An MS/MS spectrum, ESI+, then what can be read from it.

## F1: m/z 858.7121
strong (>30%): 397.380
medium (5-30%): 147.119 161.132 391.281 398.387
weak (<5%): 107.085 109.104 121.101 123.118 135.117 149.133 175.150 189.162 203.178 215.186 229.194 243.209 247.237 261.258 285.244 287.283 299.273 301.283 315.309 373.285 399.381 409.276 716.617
Ion formula probably C53H96NO7+. Elutes at 6.2 min. Collision energy 20.
Peak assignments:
  397.380 C29H49+
  391.281 C24H39O4+
  161.132 C12H17+
Possible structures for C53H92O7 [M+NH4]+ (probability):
  CCCCCC=CCC=CCCCCCCCC(=O)OCC1OC(OC2CCC3(C)C(CCC4C3CCC3(C)C(C(C)CCC(CC)C(C)C)CCC43)C2)C(O)C(O)C1O (in silico): 0.07
  CCCCCCCCCCCCCCCCCCC(=O)OCC1OC(OC2CCC3(C)C(=CCC4C3CCC3(C)C(C(C)C=CC(C)C(C)C)CCC43)C2)C(O)C(O)C1O: 0.03
  not listed: 0.90

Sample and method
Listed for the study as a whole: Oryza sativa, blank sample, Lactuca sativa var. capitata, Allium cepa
Mass spectrometer: Waters Xevo G2 Q-Tof
This injection: organism: Eutrema japonicum; tissue: leaf, stem
Title: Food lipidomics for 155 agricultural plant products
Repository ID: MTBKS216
